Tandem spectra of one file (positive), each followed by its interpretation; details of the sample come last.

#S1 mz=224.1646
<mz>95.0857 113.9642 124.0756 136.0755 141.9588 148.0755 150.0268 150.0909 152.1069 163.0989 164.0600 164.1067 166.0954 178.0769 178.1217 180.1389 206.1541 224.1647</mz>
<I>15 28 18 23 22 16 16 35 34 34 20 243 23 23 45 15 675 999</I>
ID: Composition C13H22NO2+; not identified further. (p = 1.00). RT = 7.8 min.
Fragment ions: 150.0909 C9H12NO+ | 152.1069 C9H14NO+ | 164.1067 C10H14NO+ | 206.1541 C13H20NO+ | 224.1647 precursor

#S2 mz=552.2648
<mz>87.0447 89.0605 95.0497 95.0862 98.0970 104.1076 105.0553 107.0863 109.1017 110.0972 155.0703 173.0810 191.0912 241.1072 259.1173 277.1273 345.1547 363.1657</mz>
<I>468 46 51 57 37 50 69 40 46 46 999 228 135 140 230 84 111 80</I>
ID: Composition C24H42NO13+; not identified further. (p = 1.00). RT = 7.9 min.
Fragment ions: 87.0447 C4H7O2+ | 89.0605 C4H9O2+ | 95.0497 C6H7O+ | 95.0862 C7H11+ | 105.0553 C4H9O3+ | 107.0863 C8H11+ | 109.1017 C8H13+ | 155.0703 C8H11O3+ | 173.0810 C8H13O4+ | 191.0912 C8H15O5+ | 241.1072 C12H17O5+ | 259.1173 C12H19O6+ | 345.1547 C16H25O8+ | 363.1657 C16H27O9+

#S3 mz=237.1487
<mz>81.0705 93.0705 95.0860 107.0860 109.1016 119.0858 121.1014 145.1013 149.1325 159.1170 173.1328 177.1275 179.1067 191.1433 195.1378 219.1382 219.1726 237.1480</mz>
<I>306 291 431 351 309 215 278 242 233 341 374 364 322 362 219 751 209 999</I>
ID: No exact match. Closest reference: Walleminone, C=C1CC(O)C(O)C(C)C(=O)CC2C1CC2(C)C ([M+H-H2O]+ 235.1693), shifted by +1.9793 (+O -CH2). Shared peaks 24, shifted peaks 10. Ion formula C14H21O3+. The formula is firmer than the structure. RT = 8.1 min.
Fragment ions: 81.0705 C6H9+ | 93.0705 C7H9+ | 95.0860 C7H11+ | 107.0860 C8H11+ | 109.1016 C8H13+ | 119.0858 C9H11+ | 121.1014 C9H13+ | 145.1013 C11H13+ | 159.1170 C12H15+ | 173.1328 C13H17+ | 177.1275 C12H17O+ | 179.1067 C11H15O2+ | 191.1433 C13H19O+ | 219.1382 C14H19O2+ | 237.1480 precursor

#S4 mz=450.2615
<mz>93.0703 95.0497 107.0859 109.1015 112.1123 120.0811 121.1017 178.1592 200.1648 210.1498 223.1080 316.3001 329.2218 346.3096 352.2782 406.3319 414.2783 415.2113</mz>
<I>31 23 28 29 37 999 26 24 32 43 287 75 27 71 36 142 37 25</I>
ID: No confident match or formula. RT = 8.1 min

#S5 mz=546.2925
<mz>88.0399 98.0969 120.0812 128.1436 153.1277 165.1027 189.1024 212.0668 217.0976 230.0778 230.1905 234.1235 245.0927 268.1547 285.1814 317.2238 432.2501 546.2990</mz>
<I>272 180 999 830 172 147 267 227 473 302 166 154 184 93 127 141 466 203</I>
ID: Likely formula C27H39N5O7 ([M+H]+, ion C27H40N5O7+). (p = 0.98). RT = 8.2 min.
Fragment ions: 88.0399 C3H6NO2+ | 98.0969 C6H12N+ | 120.0812 C8H10N+ | 128.1436 C8H18N+ | 153.1277 C10H17O+ | 165.1027 C9H13N2O+ | 189.1024 C11H13N2O+ | 212.0668 C8H10N3O4+ | 217.0976 C12H13N2O2+ | 230.0778 C8H12N3O5+ | 230.1905 C16H24N+ | 234.1235 C12H16N3O2+ | 245.0927 C13H13N2O3+ | 268.1547 C14H22NO4+ | 285.1814 C14H25N2O4+ | 317.2238 C19H29N2O2+ | 432.2501 C23H34N3O5+ | 546.2990 precursor

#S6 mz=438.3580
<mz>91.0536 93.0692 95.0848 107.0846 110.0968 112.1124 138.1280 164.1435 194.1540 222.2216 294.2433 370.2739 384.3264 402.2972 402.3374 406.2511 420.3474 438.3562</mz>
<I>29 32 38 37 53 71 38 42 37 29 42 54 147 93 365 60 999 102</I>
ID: Likely formula C26H47NO4 ([M+H]+, ion C26H48NO4+). (p = 0.98). RT = 8.4 min.
Chance of each structure for C26H47NO4 [M+H]+: CCCCCC(O)C=CC=C(CCCO)CCCCC1NC(C)CCCC1CC(=O)O (in silico), p=0.10 | CCCCCC(O)C=CC=C(CCCCC1NC(C)CCCC1CC=O)CC(O)CO (in silico), p=0.03 | other, p=0.87
Fragment ions: 110.0968 C7H12N+ | 112.1124 C7H14N+ | 164.1435 C11H18N+ | 294.2433 C18H32NO2+ | 384.3264 C26H42NO+ | 402.3374 C26H44NO2+ | 420.3474 C26H46NO3+ | 438.3562 precursor

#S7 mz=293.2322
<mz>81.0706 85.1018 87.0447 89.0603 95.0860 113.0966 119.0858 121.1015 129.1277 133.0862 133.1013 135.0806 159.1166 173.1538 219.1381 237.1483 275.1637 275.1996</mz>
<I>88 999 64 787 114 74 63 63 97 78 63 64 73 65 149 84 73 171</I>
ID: Likely formula C15H32O5 ([M+H]+, ion C15H33O5+). (p = 0.98). RT = 8.4 min.
Fragment ions: 81.0706 C6H9+ | 85.1018 C6H13+ | 87.0447 C4H7O2+ | 89.0603 C4H9O2+ | 95.0860 C7H11+ | 113.0966 C7H13O+ | 119.0858 C9H11+ | 121.1015 C9H13+ | 129.1277 C8H17O+ | 133.0862 C6H13O3+ | 133.1013 C10H13+ | 135.0806 C9H11O+ | 159.1166 C12H15+ | 173.1538 C10H21O2+

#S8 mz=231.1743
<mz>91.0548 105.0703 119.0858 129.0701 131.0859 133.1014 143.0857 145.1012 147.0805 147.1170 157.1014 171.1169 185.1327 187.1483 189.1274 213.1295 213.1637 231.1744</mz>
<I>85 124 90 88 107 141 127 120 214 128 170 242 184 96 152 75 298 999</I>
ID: Composition C16H23O+; not identified further. (p = 1.00). RT = 8.5 min.
Fragment ions: 91.0548 C7H7+ | 105.0703 C8H9+ | 119.0858 C9H11+ | 129.0701 C10H9+ | 131.0859 C10H11+ | 133.1014 C10H13+ | 143.0857 C11H11+ | 145.1012 C11H13+ | 147.0805 C10H11O+ | 147.1170 C11H15+ | 157.1014 C12H13+ | 171.1169 C13H15+ | 185.1327 C14H17+ | 187.1483 C14H19+ | 189.1274 C13H17O+ | 213.1637 C16H21+ | 231.1744 precursor

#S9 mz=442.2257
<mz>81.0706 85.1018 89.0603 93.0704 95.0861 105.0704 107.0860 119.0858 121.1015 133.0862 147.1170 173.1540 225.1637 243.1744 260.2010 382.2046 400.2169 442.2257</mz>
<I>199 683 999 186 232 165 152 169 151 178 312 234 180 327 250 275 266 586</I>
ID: Tentative composition C22H36NO6S+. (p = 0.84). RT = 8.5 min.
Fragment ions: 81.0706 C6H9+ | 85.1018 C6H13+ | 93.0704 C7H9+ | 95.0861 C7H11+ | 105.0704 C8H9+ | 107.0860 C8H11+ | 119.0858 C9H11+ | 121.1015 C9H13+ | 147.1170 C11H15+ | 173.1540 C10H21O2+ | 225.1637 C17H21+ | 243.1744 C17H23O+ | 260.2010 C17H26NO+ | 382.2046 C20H32NO4S+ | 400.2169 C20H34NO5S+ | 442.2257 precursor

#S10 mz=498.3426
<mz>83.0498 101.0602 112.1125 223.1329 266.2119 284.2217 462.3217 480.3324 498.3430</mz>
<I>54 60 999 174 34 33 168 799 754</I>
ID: Likely formula C27H47NO7 ([M+H]+, ion C27H48NO7+). (p = 0.75). RT = 8.5 min.
Fragment ions: 83.0498 C5H7O+ | 101.0602 C5H9O2+ | 112.1125 C7H14N+ | 223.1329 C13H19O3+ | 462.3217 C27H44NO5+ | 480.3324 C27H46NO6+ | 498.3430 precursor

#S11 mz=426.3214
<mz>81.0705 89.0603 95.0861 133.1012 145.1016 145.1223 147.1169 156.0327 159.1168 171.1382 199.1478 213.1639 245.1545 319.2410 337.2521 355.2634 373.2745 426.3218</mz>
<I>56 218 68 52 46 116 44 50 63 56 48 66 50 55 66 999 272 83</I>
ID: [M+NH4]+ of C24H40O5. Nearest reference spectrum cholic acid, CC(CCC(=O)O)C1CCC2C3C(O)CC4CC(O)CCC4(C)C3CC(O)C12C; the fit is partial, so an isomer is as likely. RT = 8.7 min.
Fragment ions: 81.0705 C6H9+ | 95.0861 C7H11+ | 133.1012 C10H13+ | 145.1016 C11H13+ | 147.1169 C11H15+ | 159.1168 C12H15+ | 199.1478 C15H19+ | 213.1639 C16H21+ | 355.2634 C24H35O2+ | 373.2745 C24H37O3+ | 426.3218 precursor

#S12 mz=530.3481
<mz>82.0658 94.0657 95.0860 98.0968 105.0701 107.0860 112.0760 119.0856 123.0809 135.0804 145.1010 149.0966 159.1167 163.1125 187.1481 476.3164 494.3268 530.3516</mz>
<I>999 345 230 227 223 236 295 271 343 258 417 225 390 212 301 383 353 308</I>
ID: Composition C31H48NO6+; not identified further. (p = 0.99). RT = 8.8 min.
Fragment ions: 82.0658 C5H8N+ | 94.0657 C6H8N+ | 95.0860 C7H11+ | 98.0968 C6H12N+ | 105.0701 C8H9+ | 107.0860 C8H11+ | 112.0760 C6H10NO+ | 119.0856 C9H11+ | 123.0809 C8H11O+ | 135.0804 C9H11O+ | 145.1010 C11H13+ | 149.0966 C10H13O+ | 159.1167 C12H15+ | 163.1125 C11H15O+ | 187.1481 C14H19+ | 476.3164 C31H42NO3+ | 494.3268 C31H44NO4+ | 530.3516 precursor

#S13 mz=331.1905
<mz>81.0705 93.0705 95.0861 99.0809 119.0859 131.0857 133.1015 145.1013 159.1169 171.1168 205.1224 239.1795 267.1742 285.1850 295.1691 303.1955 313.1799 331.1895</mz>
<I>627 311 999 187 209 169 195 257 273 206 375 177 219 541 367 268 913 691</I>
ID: Level 3: related to the [M+H-H2O]+ ion of a known compound, CC1(C(=O)O)CCCC2(C)C1CCC13CC(CCC21)C1(CO)OC31, with +O -H2 (+13.9793 Da). 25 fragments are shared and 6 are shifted. Ion formula C20H27O4+. The link is tentative. RT = 8.9 min.
Fragment ions: 81.0705 C6H9+ | 93.0705 C7H9+ | 95.0861 C7H11+ | 119.0859 C9H11+ | 131.0857 C10H11+ | 133.1015 C10H13+ | 145.1013 C11H13+ | 159.1169 C12H15+ | 171.1168 C13H15+ | 205.1224 C13H17O2+ | 267.1742 C19H23O+ | 285.1850 C19H25O2+ | 295.1691 C20H23O2+ | 313.1799 C20H25O3+ | 331.1895 precursor

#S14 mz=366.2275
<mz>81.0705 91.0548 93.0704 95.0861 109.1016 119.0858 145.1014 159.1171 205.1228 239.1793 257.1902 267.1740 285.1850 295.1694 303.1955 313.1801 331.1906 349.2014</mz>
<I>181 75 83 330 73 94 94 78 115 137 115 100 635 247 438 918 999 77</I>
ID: Composition C20H32NO5+; not identified further. (p = 1.00). RT = 9.0 min.
Fragment ions: 81.0705 C6H9+ | 91.0548 C7H7+ | 93.0704 C7H9+ | 95.0861 C7H11+ | 109.1016 C8H13+ | 119.0858 C9H11+ | 145.1014 C11H13+ | 159.1171 C12H15+ | 205.1228 C13H17O2+ | 239.1793 C18H23+ | 257.1902 C18H25O+ | 267.1740 C19H23O+ | 285.1850 C19H25O2+ | 295.1694 C20H23O2+ | 303.1955 C19H27O3+ | 313.1801 C20H25O3+ | 331.1906 C20H27O4+ | 349.2014 C20H29O5+

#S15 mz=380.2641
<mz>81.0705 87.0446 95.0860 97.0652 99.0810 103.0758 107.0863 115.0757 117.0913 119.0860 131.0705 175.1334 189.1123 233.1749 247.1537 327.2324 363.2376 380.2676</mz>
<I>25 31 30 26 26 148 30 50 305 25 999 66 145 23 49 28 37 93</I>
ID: Likely formula C18H34O7 ([M+NH4]+, ion C18H38NO7+). (p = 0.87). RT = 9.1 min.
Fragment ions: 103.0758 C5H11O2+ | 115.0757 C6H11O2+ | 117.0913 C6H13O2+ | 131.0705 C6H11O3+ | 175.1334 C9H19O3+ | 189.1123 C9H17O4+ | 247.1537 C12H23O5+ | 380.2676 precursor

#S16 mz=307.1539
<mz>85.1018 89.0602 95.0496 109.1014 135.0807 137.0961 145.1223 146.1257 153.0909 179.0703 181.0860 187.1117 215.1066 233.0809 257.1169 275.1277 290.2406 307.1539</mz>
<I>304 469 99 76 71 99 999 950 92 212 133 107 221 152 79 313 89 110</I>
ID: Likely formula C17H22O5 ([M+H]+, ion C17H23O5+). (p = 0.95). RT = 9.2 min.
Chance of each structure for C17H22O5 [M+H]+: COC1C2=C(C)C(=O)OC2(OC)C=C2C(=O)CCC(C)C21C, p=0.07 | COC(=O)C1CCC(C)(c2ccc(O)cc2)CC1C(=O)OC, p=0.04 | other, p=0.89
Fragment ions: 85.1018 C6H13+ | 95.0496 C6H7O+ | 109.1014 C8H13+ | 135.0807 C9H11O+ | 137.0961 C9H13O+ | 145.1223 C8H17O2+ | 153.0909 C9H13O2+ | 179.0703 C10H11O3+ | 181.0860 C10H13O3+ | 187.1117 C13H15O+ | 215.1066 C14H15O2+ | 233.0809 C13H13O4+ | 257.1169 C16H17O3+ | 275.1277 C16H19O4+ | 307.1539 precursor

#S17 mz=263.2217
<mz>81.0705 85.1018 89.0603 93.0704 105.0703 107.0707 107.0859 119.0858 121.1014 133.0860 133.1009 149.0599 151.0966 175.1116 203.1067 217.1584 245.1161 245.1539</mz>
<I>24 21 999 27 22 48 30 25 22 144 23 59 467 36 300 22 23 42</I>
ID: Likely formula C14H30O4 ([M+H]+, ion C14H31O4+). Likely class: Organooxygen compounds. (p = 0.94). RT = 9.3 min.
Chance of each structure for C14H30O4 [M+H]+: 2-[2-(2-octoxyethoxy)ethoxy]ethanol, CCCCCCCCOCCOCCOCCO, p=0.14 | other, p=0.86
Fragment ions: 107.0707 C4H11O3+ | 151.0966 C6H15O4+

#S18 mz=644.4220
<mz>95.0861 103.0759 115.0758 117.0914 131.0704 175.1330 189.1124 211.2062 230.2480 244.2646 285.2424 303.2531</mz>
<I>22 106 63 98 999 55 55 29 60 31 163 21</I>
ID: Likely formula C30H58O13 ([M+NH4]+, ion C30H62NO13+). (p = 0.96). RT = 9.3 min.
Fragment ions: 103.0759 C5H11O2+ | 115.0758 C6H11O2+ | 117.0914 C6H13O2+ | 131.0704 C6H11O3+ | 175.1330 C9H19O3+ | 189.1124 C9H17O4+ | 230.2480 C14H32NO+ | 285.2424 C17H33O3+

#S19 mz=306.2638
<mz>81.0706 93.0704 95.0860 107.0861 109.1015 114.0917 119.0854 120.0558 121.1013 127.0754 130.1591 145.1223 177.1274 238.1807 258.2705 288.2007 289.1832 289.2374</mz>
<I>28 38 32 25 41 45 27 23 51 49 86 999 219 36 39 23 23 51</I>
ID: Composition C16H36NO4+; not identified further. Another ion of the same compound would help confirm this. (p = 0.98). RT = 9.4 min.
Fragment ions: 109.1015 C8H13+ | 114.0917 C6H12NO+ | 121.1013 C9H13+ | 127.0754 C7H11O2+ | 130.1591 C8H20N+ | 145.1223 C8H17O2+ | 289.2374 C16H33O4+

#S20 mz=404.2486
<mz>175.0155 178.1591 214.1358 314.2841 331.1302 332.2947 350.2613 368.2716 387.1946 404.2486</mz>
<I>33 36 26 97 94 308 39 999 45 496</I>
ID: No confident match or formula. RT = 9.4 min

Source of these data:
Source given for the study: environmental samples
Acquired on: Q Exactive
Preparation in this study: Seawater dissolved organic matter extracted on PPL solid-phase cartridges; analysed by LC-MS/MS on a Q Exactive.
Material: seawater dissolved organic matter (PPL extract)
Extract: PPL solid phase extraction
Setting: coastal survey (SMART)
Study: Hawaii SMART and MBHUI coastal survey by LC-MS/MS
Keywords: DOM, Hawaii, Non-targeted LC-MS/MS
